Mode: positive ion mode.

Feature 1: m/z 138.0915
98.0605 = 100 C5H8NO+ (C3H4 lost)
94.0293 = 46 C5H4NO+ (C3H8 lost)
73.0291 = 20
122.0603 = 20 C7H8NO+ (CH4 lost)
98.0969 = 19
94.0656 = 12 C6H8N+ (C2H4O lost)
116.9725 = 11
81.0705 = 9 C6H9+ (C2H3NO lost)
95.0860 = 8 C7H11+ (HNCO lost)
112.0761 = 7 C6H10NO+ (C2H2 lost)
70.0659 = 5 C4H8N+ (C4H4O lost)
81.0341 = 5 C5H5O+ (C3H7N lost)
112.0398 = 5
-> Ion formula C8H12NO+; adduct and structure open. Estimated probability 0.96. Elutes at 470 s.

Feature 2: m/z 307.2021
307.2011 = 100 C17H27N2O3+ precursor
84.0814 = 82 C5H10N+
178.1591 = 51 C12H20N+ (C5H7NO3 lost)
136.1122 = 28 C9H14N+ (C8H13NO3 lost)
130.0864 = 21 C6H12NO2+ (C11H15NO lost)
86.0970 = 12 C5H12N+
262.2165 = 9
70.0658 = 6 C4H8N+
126.0915 = 6 C7H12NO+ (C10H15NO2 lost)
85.0653 = 5 C5H9O+
265.1909 = 4 C15H25N2O2+ (C2H2O lost)
116.0709 = 4 C5H10NO2+ (C12H17NO lost)
-> Best ion formula, uncertain: C17H27N2O3+. Another ion of the same compound would help confirm this. Estimated probability 0.71. Elutes at 472 s.

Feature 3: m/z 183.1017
137.0962 = 100 C9H13O+ (CH2O2 lost)
141.0910 = 67 C8H13O2+ (C2H2O lost)
165.0908 = 52 C10H13O2+ (H2O lost)
123.0806 = 52 C8H11O+ (C2H4O2 lost)
183.1010 = 48 C10H15O3+ precursor
95.0860 = 40 C7H11+ (C3H4O3 lost)
85.0654 = 32 C5H9O+ (C5H6O2 lost)
155.1067 = 31 C9H15O2+ (CO lost)
111.0444 = 30 C6H7O2+ (C4H8O lost)
83.0497 = 29 C5H7O+ (C5H8O2 lost)
119.0858 = 26 C9H11+ (CH2O2 + H2O lost)
138.0911 = 25
165.1026 = 19
109.1015 = 18 C8H13+ (C2H2O3 lost)
81.0705 = 18 C6H9+ (C4H6O3 lost)
109.0651 = 16 C7H9O+ (C3H6O2 lost)
93.0704 = 14 C7H9+ (C3H6O3 lost)
95.0496 = 13 C6H7O+ (C4H8O2 lost)
-> Ion formula C10H15O3+; adduct and structure open. Estimated probability 1.00. Elutes at 473 s.

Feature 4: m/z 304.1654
188.0706 = 100 C11H10NO2+ from *C(Cc1c[nH]c2ccccc12)C(=O)O
72.0814 = 92 C4H10N+ valine immonium
205.0972 = 68 C11H13N2O2+ from *NC(Cc1c[nH]c2ccccc12)C(=O)O
146.0600 = 28 C9H8NO+ (C7H14N2O2 lost)
304.1654 = 14 C16H22N3O3+ precursor
86.0970 = 12 C5H12N+
70.0658 = 8 C4H8N+
84.0813 = 8 C5H10N+
127.0867 = 5 C6H11N2O+ (C10H11NO2 lost)
159.0916 = 5 C10H11N2+ tryptophan immonium
143.1178 = 5 C7H15N2O+ (C9H7NO2 lost)
162.0582 = 4
132.1020 = 4
144.0808 = 4 C10H10N+ (C6H12N2O3 lost)
-> Neutral formula C16H21N3O3 ([M+H]+); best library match Val-trp, SMILES CC(C)C(N)C(=O)NC(Cc1c[nH]c2ccccc12)C(=O)O. Belongs to Carboxylic acids and derivatives. Elutes at 475 s.

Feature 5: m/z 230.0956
127.0326 = 100 C5H7N2S+ (C4H9NO2 lost)
186.1059 = 39 C8H16N3S+ (CO2 lost)
230.0962 = 16 C9H16N3O2S+ precursor
100.0219 = 6 C4H6NS+ (C5H10N2O2 lost)
-> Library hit: Ergothioneine; C9H15N3O2S; [M+H]+; C[N+](C)(C)C(Cc1c[nH]c(=S)[nH]1)C(=O)[O-]. Belongs to Organic acids and derivatives > Carboxylic acids and derivatives. Elutes at 476 s.

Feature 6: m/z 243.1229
123.0806 = 100 C8H11O+ (C4H8O4 lost)
95.0860 = 46 C7H11+ (C5H8O5 lost)
163.0865 = 33
151.0752 = 32 C9H11O2+ (C3H8O3 lost)
81.0705 = 23 C6H9+ (C6H10O5 lost)
105.0702 = 21 C8H9+ (C4H10O5 lost)
243.1214 = 18 C12H19O5+ precursor
79.0548 = 17 C6H7+ (C6H12O5 lost)
187.0964 = 16 C9H15O4+ (C3H4O lost)
141.0910 = 15 C8H13O2+ (C4H6O3 lost)
177.0658 = 14
169.0859 = 11 C9H13O3+ (C3H6O2 lost)
151.0867 = 10
138.0914 = 8
86.0970 = 7
225.0865 = 5
84.0813 = 5
-> Ion formula C12H19O5+; adduct and structure open. Estimated probability 0.99. Elutes at 479 s.

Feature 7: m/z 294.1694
150.0915 = 100 C9H12NO+ (C7H12O3 lost)
294.1711 = 49 C16H24NO4+ precursor
148.1121 = 27 C10H14N+ (C6H10O4 lost)
70.0658 = 19 C4H8N+
276.1601 = 18 C16H22NO3+ (H2O lost)
84.0814 = 17 C5H10N+
120.0810 = 16 C8H10N+ (C8H14O4 lost)
121.0889 = 14 C8H11N+•
122.0966 = 10 C8H12N+ (C8H12O4 lost)
112.0761 = 9 C6H10NO+ (C10H14O3 lost)
81.0705 = 9 C6H9+
110.0716 = 8
134.0966 = 7 C9H12N+ (C7H12O4 lost)
118.0324 = 6
258.1484 = 6 C16H20NO2+ (2 H2O lost)
248.1634 = 6
86.0970 = 6 C5H12N+
276.1242 = 5
-> Ion formula C16H24NO4+; adduct and structure open. Estimated probability 0.94. Elutes at 480 s.

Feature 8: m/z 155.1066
85.0289 = 100 C4H5O2+ (C5H10 lost)
97.0652 = 91 C6H9O+ (C3H6O lost)
95.0860 = 51 C7H11+ (C2H4O2 lost)
109.1015 = 39 C8H13+ (CH2O2 lost)
93.0703 = 36 C7H9+ (C2H6O2 lost)
155.1066 = 19 C9H15O2+ precursor
79.0548 = 19 C6H7+ (C3H8O2 lost)
91.0547 = 16 C7H7+ (C2H8O2 lost)
81.0704 = 16 C6H9+ (C3H6O2 lost)
137.0961 = 16 C9H13O+ (H2O lost)
119.0858 = 11 C9H11+ (2 H2O lost)
95.0496 = 11 C6H7O+ (C3H8O lost)
99.0444 = 10 C5H7O2+ (C4H8 lost)
109.0651 = 8 C7H9O+ (C2H6O lost)
111.0807 = 7 C7H11O+ (C2H4O lost)
81.0341 = 7 C5H5O+ (C4H10O lost)
71.0498 = 6 C4H7O+ (C5H8O lost)
72.9378 = 6
-> C9H15O2+; most likely C9H14O2 as [M+H]+. No structure assigned. Estimated probability 0.88. Elutes at 481 s.
Ranked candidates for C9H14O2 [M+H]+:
  5-pent-1-enyloxolan-2-one, CCCC=CC1CCC(=O)O1, p=0.07
  5-(3-methylbut-1-enyl)oxolan-2-one, CC(C)C=CC1CCC(=O)O1, p=0.04
  none of these, p=0.89

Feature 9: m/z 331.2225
331.2229 = 100 C16H31N2O5+ precursor
137.0598 = 18 C8H9O2+ (C8H22N2O3 lost)
155.0703 = 17 C8H11O3+ (C8H20N2O2 lost)
84.0814 = 8 C5H10N+
70.0658 = 7 C4H8N+
195.1379 = 6 C12H19O2+ (C4H12N2O3 lost)
313.2126 = 5 C16H29N2O4+ (H2O lost)
87.0446 = 4 C4H7O2+
237.1483 = 4 C14H21O3+ (C2H10N2O2 lost)
254.1747 = 4 C14H24NO3+ (C2H7NO2 lost)
109.0652 = 4 C7H9O+
79.0548 = 3 C6H7+
113.0601 = 3 C6H9O2+
86.0970 = 3 C5H12N+
95.0496 = 3 C6H7O+
84.0450 = 3 C4H6NO+
72.0814 = 3 C4H10N+
81.0704 = 2 C6H9+
-> Best ion formula, uncertain: C16H31N2O5+. Estimated probability 0.59. Elutes at 482 s.

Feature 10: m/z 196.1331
70.0658 = 100 C4H8N+ (C7H10O2 lost)
169.1335 = 34
72.0814 = 26 C4H10N+ (C7H8O2 lost)
124.1122 = 21 C8H14N+ (C3H4O2 lost)
100.0760 = 15 C5H10NO+ (C6H8O lost)
141.1385 = 12
179.0815 = 9
154.0736 = 8
98.0604 = 7 C5H8NO+ (C6H10O lost)
151.0864 = 6
180.1017 = 5 C10H14NO2+ (CH4 lost)
134.0964 = 5 C9H12N+ (C2H6O2 lost)
152.1069 = 5 C9H14NO+ (C2H4O lost)
137.0709 = 4
179.1541 = 4
-> Ion formula C11H18NO2+; adduct and structure open. Estimated probability 0.94. Elutes at 482 s.

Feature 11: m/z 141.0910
81.0704 = 100 C6H9+ (C2H4O2 lost)
95.0860 = 81 C7H11+ (CH2O2 lost)
97.0652 = 41 C6H9O+ (C2H4O lost)
123.0806 = 35 C8H11O+ (H2O lost)
71.0498 = 35 C4H7O+ (C4H6O lost)
85.0290 = 30 C4H5O2+ (C4H8 lost)
141.0911 = 20 C8H13O2+ precursor
79.0548 = 17 C6H7+ (C2H6O2 lost)
81.0341 = 15 C5H5O+ (C3H8O lost)
95.0496 = 14 C6H7O+ (C2H6O lost)
99.0808 = 8 C6H11O+ (C2H2O lost)
85.0653 = 7 C5H9O+ (C3H4O lost)
105.0702 = 7 C8H9+ (2 H2O lost)
113.0600 = 6 C6H9O2+ (C2H4 lost)
93.0704 = 5 C7H9+ (CH4O2 lost)
123.1169 = 4
-> Ion formula C8H13O2+; adduct and structure open. Estimated probability 1.00. Elutes at 483 s.
Ranked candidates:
  3-(oxan-2-yl)propanoic acid, O=C(O)CCC1CCCCO1 as [M+H-H2O]+, p=0.22
  Dimedone, CC1(C)CC(=O)CC(=O)C1 as [M+H]+, p=0.10
  5-(1-hydroxy-2-methylpropyl)oxolan-2-one, CC(C)C(O)C1CCC(=O)O1 as [M+H-H2O]+, p=0.06
  none of these, p=0.62

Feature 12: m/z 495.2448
86.0970 = 100 C5H12N+
70.0658 = 60 C4H8N+
120.0810 = 58 C8H10N+
72.0814 = 41 C4H10N+
201.1233 = 40 C9H17N2O3+
84.0814 = 38 C5H10N+
173.1285 = 37 C8H17N2O2+
110.0716 = 26 C5H8N3+
74.0607 = 24 C3H8NO+
84.0450 = 24 C4H6NO+
267.1336 = 22 C13H19N2O4+
235.1074 = 18 C12H15N2O3+
295.1655 = 16 C15H23N2O4+
166.0862 = 16 C9H12NO2+
116.0709 = 15 C5H10NO2+
183.1128 = 12 C9H15N2O2+
136.0757 = 12 C8H10NO+
102.0554 = 11 C4H8NO2+
-> C23H35N4O8+; most likely C23H34N4O8 as [M+H]+. No structure assigned. Class: Polypeptides. Estimated probability 0.95. Elutes at 483 s.

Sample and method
Organism or sample type: Streptomyces pratensis
Mass spectrometer: Q Exactive
Run details: extract: PBS; medium: SY; genotype: wild type
Title: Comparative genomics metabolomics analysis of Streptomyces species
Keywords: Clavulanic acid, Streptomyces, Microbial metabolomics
